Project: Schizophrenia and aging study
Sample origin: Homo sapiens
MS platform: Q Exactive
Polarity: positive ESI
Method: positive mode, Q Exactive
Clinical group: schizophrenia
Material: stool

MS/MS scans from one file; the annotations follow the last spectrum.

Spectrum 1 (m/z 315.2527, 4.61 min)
55.055:107 C4H7+
67.055:482 C5H7+
69.070:244 C5H9+
71.049:122 C4H7O+
79.054:142 C6H7+
81.070:945 C6H9+
83.086:199 C6H11+
93.070:246 C7H9+
95.086:896 C7H11+
97.101:144 C7H13+
107.086:177 C8H11+
109.101:613 C8H13+
111.117:105 C8H15+
119.086:177 C9H11+
121.101:366 C9H13+
123.117:331 C9H15+
133.101:179 C10H13+
135.117:268 C10H15+
147.117:190 C11H15+
149.133:110 C11H17+
161.132:167 C12H17+
173.133:107 C13H17+
197.118:286
243.211:116 C18H27+ (loss of H8O4)
261.221:451 C18H29O+ (loss of 3 H2O)
279.232:1000 C18H31O2+ (loss of 2 H2O)
280.235:292
297.242:187 C18H33O3+ (loss of H2O)
Spectrum 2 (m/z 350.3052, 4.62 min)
74.060:703 C3H8NO+
75.063:24
81.070:25
95.086:25
116.071:23
250.253:23
317.174:35
350.305:1000 precursor
Spectrum 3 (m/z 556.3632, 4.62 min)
81.070:81 C6H9+
95.086:105 C7H11+
107.086:99 C8H11+
109.101:93 C8H13+
121.102:74 C9H13+
126.022:62
133.102:87 C10H13+
135.117:114 C10H15+
136.076:425 C8H10NO+
137.080:57
145.102:60 C11H13+
147.117:86 C11H15+
159.117:64 C12H15+
161.133:87 C12H17+
165.055:433 C9H9O3+
182.081:1000 C9H12NO3+
183.085:90
185.133:56 C14H17+
189.164:59 C14H21+
201.164:61 C15H21+
211.149:69 C16H19+
215.180:95 C16H23+
264.123:65 C14H18NO4+
321.258:183 C24H33+
339.268:343 C24H35O+
340.272:85
520.343:221 C33H46NO4+ (loss of 2 H2O)
521.346:86
Spectrum 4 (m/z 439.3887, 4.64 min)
60.045:28 C2H6NO+
69.070:35 C5H9+
72.045:25 C3H6NO+
81.070:38 C6H9+
83.049:63 C5H7O+
84.081:155 C5H10N+
86.096:149 C5H12N+
93.070:22 C7H9+
95.085:52 C7H11+
109.101:43 C8H13+
121.102:24 C9H13+
126.091:86 C7H12NO+
128.107:258 C7H14NO+
145.134:92 C7H17N2O+
187.144:251 C9H19N2O2+
280.300:27 C19H38N+
339.337:122 C21H43N2O+
340.340:45
353.352:29 C22H45N2O+ (loss of C4H6O2)
363.337:80 C23H43N2O+ (loss of C3H8O2)
364.340:28
379.281:28
379.368:89 C24H47N2O+ (loss of C2H4O2)
380.371:24
381.347:245 C23H45N2O2+ (loss of C3H6O)
382.351:62
421.379:36 C26H49N2O2+ (loss of H2O)
439.389:1000 precursor
Spectrum 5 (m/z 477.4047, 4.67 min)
53.045:40
69.070:43 C5H9+
81.070:67 C6H9+
83.049:180 C5H7O+
84.081:500 C5H10N+
86.060:93 C4H8NO+
86.096:494 C5H12N+
95.085:54 C7H11+
109.101:39 C8H13+
128.107:194 C7H14NO+
140.107:159 C8H14NO+
142.123:436 C8H16NO+
143.126:43
159.149:167 C8H19N2O+
185.165:42 C10H21N2O+
201.160:539 C10H21N2O2+
202.164:46
221.164:40 C13H21N2O+
304.300:82 C21H38N+
377.352:217 C24H45N2O+
378.355:54
391.368:46 C25H47N2O+ (loss of C4H6O2)
401.352:87 C26H45N2O+ (loss of C3H8O2)
417.384:116 C27H49N2O+ (loss of C2H4O2)
419.363:457 C26H47N2O2+ (loss of C3H6O)
420.366:138
459.395:61 C29H51N2O2+ (loss of H2O)
477.405:1000 precursor
Spectrum 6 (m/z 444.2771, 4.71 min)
67.055:41 C5H7+
81.070:43 C6H9+
83.049:201 C5H7O+
95.085:54 C7H11+
126.022:90 C2H8NO3S+
138.022:34
166.053:48 C5H12NO3S+
168.032:1000 C4H10NO4S+
169.036:41
344.225:38
444.277:183 precursor
Spectrum 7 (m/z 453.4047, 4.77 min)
69.070:47 C5H9+
81.070:51 C6H9+
83.049:75 C5H7O+
84.081:217 C5H10N+
86.060:44 C4H8NO+
86.096:162 C5H12N+
89.060:103
91.889:41
95.086:61 C7H11+
107.086:51 C8H11+
128.107:71 C7H14NO+
133.086:60
140.107:97 C8H14NO+
142.123:200 C8H16NO+
159.149:132 C8H19N2O+
201.160:273 C10H21N2O2+
239.148:97
353.352:121 C22H45N2O+
377.352:110 C24H45N2O+ (loss of C3H8O2)
383.294:143
383.330:41
393.384:65 C25H49N2O+ (loss of C2H4O2)
395.363:362 C24H47N2O2+ (loss of C3H6O)
396.368:87
401.304:51
413.266:119
435.395:62 C27H51N2O2+ (loss of H2O)
453.405:1000 precursor
Spectrum 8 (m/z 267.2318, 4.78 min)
55.055:134 C4H7+
60.045:96
67.055:424 C5H7+
69.070:213 C5H9+
71.049:203 C4H7O+
79.055:107 C6H7+
81.070:718 C6H9+
83.086:315 C6H11+
85.065:100 C5H9O+
93.070:252 C7H9+
95.086:1000 C7H11+
97.101:201 C7H13+
107.086:238 C8H11+
109.101:734 C8H13+
119.050:109
121.101:338 C9H13+
123.117:236 C9H15+
133.102:101 C10H13+
135.117:373 C10H15+
137.060:125
137.133:68 C10H17+
149.133:330 C11H17+
161.133:71
175.149:109
226.253:190
231.211:102 C17H27+ (loss of 2 H2O)
249.221:109 C17H29O+ (loss of H2O)
267.232:246 precursor
Spectrum 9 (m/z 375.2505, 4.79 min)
59.050:7 C3H7O+
71.086:8 C5H11+
81.034:7 C5H5O+
81.070:19 C6H9+
89.060:6
90.977:13
93.070:11 C7H9+
95.086:13 C7H11+
96.044:12
99.080:11 C6H11O+
106.131:8
107.086:10 C8H11+
109.101:11 C8H13+
121.102:10 C9H13+
123.117:14 C9H15+
135.117:10 C10H15+
147.117:9 C11H15+
159.019:7
277.217:10 C18H29O2+ (loss of C3H7NaO2)
295.228:14
307.225:13 C17H32NaO3+ (loss of C4H4O)
315.229:154 C19H32NaO2+ (loss of C2H4O2)
315.260:8
316.232:28
331.948:9
356.268:8
359.130:8
375.250:1000 precursor
Spectrum 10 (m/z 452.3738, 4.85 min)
69.070:218 C5H9+
81.070:222 C6H9+
83.086:142 C6H11+
89.060:132
95.086:268 C7H11+
97.065:150 C6H9O+
99.044:120 C5H7O2+
109.101:165 C8H13+
121.101:166 C9H13+
135.117:140 C10H15+
140.068:138
145.101:323 C11H13+
159.117:167 C12H15+
169.101:203 C13H13+
225.164:112 C17H21+
239.149:137
251.179:483
252.183:159
255.211:115
299.237:126
311.258:689 C19H35O3+
312.262:120
363.304:198 C27H39+ (loss of H11NO4)
381.315:1000 C27H41O+ (loss of H9NO3)
382.318:283
399.326:391 C27H43O2+ (loss of 2 H2O + NH3)
400.329:140
417.336:394 C27H45O3+ (loss of H2O + NH3)
Spectrum 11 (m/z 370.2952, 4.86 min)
67.055:739 C5H7+
71.086:658 C5H11+
79.054:406 C6H7+
81.034:698 C5H5O+
81.070:784 C6H9+
83.086:478 C6H11+
85.028:833 C4H5O2+
91.054:382 C7H7+
93.070:667 C7H9+
95.049:386 C6H7O+
95.085:1000 C7H11+
97.065:348 C6H9O+
99.081:329 C6H11O+
105.070:519 C8H9+
107.086:656 C8H11+
109.101:538 C8H13+
118.050:456
119.086:492 C9H11+
121.101:767 C9H13+
131.086:362 C10H11+
133.102:566 C10H13+
135.117:448 C10H15+
147.117:378 C11H15+
159.117:419 C12H15+
193.122:344 C12H17O2+
195.138:399 C12H19O2+
317.247:424 C21H33O2+ (loss of 2 H2O + NH3)
370.296:354 precursor
Spectrum 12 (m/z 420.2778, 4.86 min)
83.049:198 C5H7O+
86.060:36
95.086:36
108.011:40
126.022:86 C2H8NO3S+
138.022:30
150.022:32
166.053:41 C5H12NO3S+
168.033:1000 C4H10NO4S+
169.036:46
170.028:33
320.225:129 C16H34NO3S+
321.228:30
362.236:53 C18H36NO4S+ (loss of C3H6O)
420.278:298 precursor
Spectrum 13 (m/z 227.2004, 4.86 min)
55.055:159 C4H7+
57.070:101 C4H9+
67.055:208 C5H7+
69.070:468 C5H9+
81.070:329 C6H9+
83.086:458 C6H11+
85.065:109 C5H9O+
90.977:251
93.070:152 C7H9+
95.085:1000 C7H11+
97.101:199 C7H13+
99.080:118 C6H11O+
107.086:210 C8H11+
109.101:784 C8H13+
111.080:82 C7H11O+
119.086:128 C9H11+
121.101:290 C9H13+
123.117:274 C9H15+
133.101:118
135.117:273
147.117:106 C11H15+ (loss of C3H12O2)
149.133:266 C11H17+ (loss of C3H10O2)
151.148:504 C11H19+ (loss of C3H8O2)
175.148:338 C13H19+ (loss of CH8O2)
184.100:88
191.180:347 C14H23+ (loss of 2 H2O)
193.159:113 C13H21O+ (loss of CH6O)
227.201:86 precursor
Spectrum 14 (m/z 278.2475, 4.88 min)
55.055:121 C4H7+
57.070:144 C4H9+
67.055:686 C5H7+
69.070:310 C5H9+
71.086:139 C5H11+
79.054:139 C6H7+
81.070:1000 C6H9+
83.086:145 C6H11+
93.070:254 C7H9+
95.085:979 C7H11+
97.065:185 C6H9O+
105.070:136 C8H9+
107.086:365 C8H11+
109.101:679 C8H13+
121.101:395 C9H13+
123.117:241 C9H15+
133.101:129 C10H13+
135.117:301 C10H15+
147.117:323 C11H15+
149.023:245
149.133:152 C11H17+
159.117:114
163.148:203 C12H19+
173.133:139
243.211:153 C18H27+ (loss of H2O + NH3)
261.221:554 C18H29O+ (loss of NH3)
262.224:136
278.248:206 precursor
Spectrum 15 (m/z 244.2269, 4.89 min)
57.070:89 C4H9+
62.060:1000 C2H8NO+
71.086:47 C5H11+
85.101:36
95.085:66 C7H11+
109.101:45 C8H13+
226.216:37 C14H28NO+ (loss of H2O)
227.200:134 C14H27O2+ (loss of NH3)
244.227:112 precursor
Spectrum 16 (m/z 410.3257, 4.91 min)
81.070:102 C6H9+
84.081:100
95.085:93 C7H11+
107.086:66 C8H11+
109.101:70 C8H13+
121.101:70 C9H13+
133.101:49 C10H13+
135.117:107 C10H15+
147.117:75 C11H15+
149.133:80 C11H17+
161.132:82 C12H17+
163.148:55 C12H19+
175.148:70 C13H19+
181.122:44 C11H17O2+
189.164:59 C14H21+
195.138:66 C12H19O2+
201.164:44 C15H21+
215.179:129 C16H23+
221.153:73 C14H21O2+
229.195:59
243.210:62
247.169:84
261.185:51
275.200:53
321.257:66 C24H33+ (loss of H11NO4)
339.268:128 C24H35O+ (loss of H9NO3)
357.279:1000 C24H37O2+ (loss of 2 H2O + NH3)
358.282:296
Spectrum 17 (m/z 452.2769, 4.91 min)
61.040:625
62.060:320 C2H8NO+
67.055:157 C5H7+
69.070:158 C5H9+
81.070:416 C6H9+
83.086:149 C6H11+
93.070:183 C7H9+
95.086:371 C7H11+
107.086:191 C8H11+
109.101:303 C8H13+
119.086:135 C9H11+
121.101:278 C9H13+
123.117:143 C9H15+
135.117:278 C10H15+
145.101:149 C11H13+
147.117:204 C11H15+
149.133:159 C11H17+
161.133:167 C12H17+
189.164:147 C14H21+
215.179:153 C16H23+
225.164:127 C17H21+
311.258:1000 C19H35O3+
312.261:309
357.279:769
358.282:206
381.316:185
383.331:165
401.341:606
Spectrum 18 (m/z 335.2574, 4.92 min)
55.055:232 C4H7+
67.055:788 C5H7+
69.070:390 C5H9+
71.086:508 C5H11+
79.054:327 C6H7+
81.034:474 C5H5O+
81.070:979 C6H9+
83.049:324 C5H7O+
83.086:255 C6H11+
85.028:855 C4H5O2+
91.054:252 C7H7+
91.888:226
93.070:608 C7H9+
95.085:1000 C7H11+
97.065:261 C6H9O+
99.080:260 C6H11O+
105.070:327 C8H9+
107.086:535 C8H11+
109.101:444 C8H13+
119.086:357 C9H11+
121.101:623 C9H13+
133.101:442 C10H13+
135.117:442 C10H15+
147.117:371 C11H15+
149.132:247 C11H17+
173.133:246 C13H17+
217.195:225 C16H25+
317.247:271 C21H33O2+ (loss of H2O)
Spectrum 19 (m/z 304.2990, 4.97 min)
58.066:206 C3H8N+
91.054:583 C7H7+
92.058:48
212.237:261 C14H30N+ (loss of C7H8)
213.241:48
304.300:1000 precursor
Spectrum 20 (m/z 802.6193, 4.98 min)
81.070:32
135.117:43 C10H15+
161.132:32
175.148:36
189.164:36
195.138:52 C12H19O2+
215.179:62 C16H23+
221.153:44 C14H21O2+
229.195:35
243.210:43 C18H27+
247.169:37
321.257:47 C24H33+
339.268:134 C24H35O+
340.271:35
357.278:1000 C24H37O2+
358.282:259
375.289:45 C24H39O3+
Spectrum 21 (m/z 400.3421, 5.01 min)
67.055:254 C5H7+
69.070:103 C5H9+
71.086:137 C5H11+
79.054:115 C6H7+
81.070:537 C6H9+
83.086:121 C6H11+
84.081:748 C5H10N+
85.028:198 C4H5O2+
86.096:574 C5H12N+
91.054:124 C7H7+
93.070:204 C7H9+
95.049:144 C6H7O+
95.085:437 C7H11+
107.086:194 C8H11+
109.101:303 C8H13+
119.049:1000 C8H7O+
119.086:145 C9H11+
121.101:291 C9H13+
123.117:117 C9H15+
131.086:96 C10H11+
133.101:163 C10H13+
135.117:207 C10H15+
145.101:112 C11H13+
149.133:132 C11H17+
163.148:115 C12H19+
237.112:119
301.252:144 C21H33O+ (loss of C2H13NO3)
365.232:112
Spectrum 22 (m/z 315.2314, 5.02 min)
57.070:115 C4H9+
67.055:173 C5H7+
69.070:299 C5H9+
71.086:174 C5H11+
79.054:124 C6H7+
81.034:367 C5H5O+
81.070:299 C6H9+
83.086:210 C6H11+
93.070:241 C7H9+
95.049:150 C6H7O+
95.085:252 C7H11+
97.101:214 C7H13+
99.080:129 C6H11O+
105.033:147 C7H5O+
105.070:117 C8H9+
107.086:155 C8H11+
109.101:135 C8H13+
111.117:110 C8H15+
119.086:140 C9H11+
121.101:150 C9H13+
131.086:371 C10H11+
133.101:160 C10H13+
147.081:477 C10H11O+
147.117:130 C11H15+
149.060:1000 C9H9O2+
149.096:147 C10H13O+
151.112:227 C10H15O+
245.227:121 C18H29+ (loss of C3H2O2)

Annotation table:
1 (315.2527): C18H35O4+; most likely C18H34O4 as [M+H]+. No structure assigned.
Structure candidates for C18H34O4 [M+H]+, most likely first: 10% 18-hydroxy-(9,10)-epoxy-octadecanoate, O=C(O)CCCCCCCC1OC1CCCCCCCCO; 90% something else
2 (350.3052): Ion formula C22H40NO2+; adduct and structure open.
3 (556.3632): Tyr-DCA, CC(CCC(=O)NC(Cc1ccc(O)cc1)C(=O)O)C1CCC2C3CCC4CC(O)CCC4(C)C3CC(O)C12C or a close isomer (C33H49NO6, [M+H]+). Class: Steroids and steroid derivatives.
Structure candidates for C33H49NO6 [M+H]+, most likely first: 43% Tyr-DCA, CC(CCC(=O)NC(Cc1ccc(O)cc1)C(=O)O)C1CCC2C3CCC4CC(O)CCC4(C)C3CC(O)C12C; 8% Tyr-CDCA, CC(CCC(=O)NC(Cc1ccc(O)cc1)C(=O)O)C1CCC2C3C(O)CC4CC(O)CCC4(C)C3CCC12C; 49% something else
4 (439.3887): Best ion formula, uncertain: C26H51N2O3+.
5 (477.4047): C29H53N2O3+; most likely C29H52N2O3 as [M+H]+. No structure assigned.
6 (444.2771): Formula only (level 4): ion C23H42NO5S+; adduct uncertain.
7 (453.4047): Ion formula C27H53N2O3+; adduct and structure open.
8 (267.2318): Level 3: related to FA 18:2;O, with -CH2O (-30.0106 Da). Likely C17H30O2, observed as [M+H]+. The formula is firmer than the structure.
9 (375.2505): C21H36NaO4+; most likely C21H36O4 as [M+Na]+. No structure assigned.
10 (452.3738): C27H50NO4+; most likely C27H46O4 as [M+NH4]+. No structure assigned. Class: Steroids and steroid derivatives.
11 (370.2952): Ion formula C21H40NO4+; adduct and structure open.
12 (420.2778): Ion formula C21H42NO5S+; adduct and structure open.
13 (227.2004): C14H27O2+; most likely C14H26O2 as [M+H]+. No structure assigned.
14 (278.2475): Ion formula C18H32NO+; adduct and structure open.
15 (244.2269): [M+H]+, C14H29NO2, CCCCCCCCCCCC(=O)NCCO, N-lauroylethanolamine [level 2] Lipid shorthand: NAE 12:0. Chain, branch and double-bond positions are not determined. Compound class: Organonitrogen compounds.
16 (410.3257): Ion formula C24H44NO4+; adduct and structure open. Class: Steroids and steroid derivatives.
17 (452.2769): LPE 16:1, C21H42NO7P, [M+H]+; lysophosphatidylethanolamine by its class-specific fragments.
18 (335.2574): Ion formula C21H35O3+; adduct and structure open.
19 (304.2990): Benzododecinium, CCCCCCCCCCCC[N+](C)(C)Cc1ccccc1 or a close isomer (C21H38N, [M]+). Class: Benzene and substituted derivatives.
Structure candidates for C21H38N [M]+, most likely first: 95% Benzododecinium, CCCCCCCCCCCC[N+](C)(C)Cc1ccccc1; 5% something else
20 (802.6193): Ion formula C48H84NO8+; adduct and structure open. This ion alone may not settle the call.
21 (400.3421): Best ion formula, uncertain: C23H46NO4+.
22 (315.2314): Ion formula C21H31O2+; adduct and structure open.
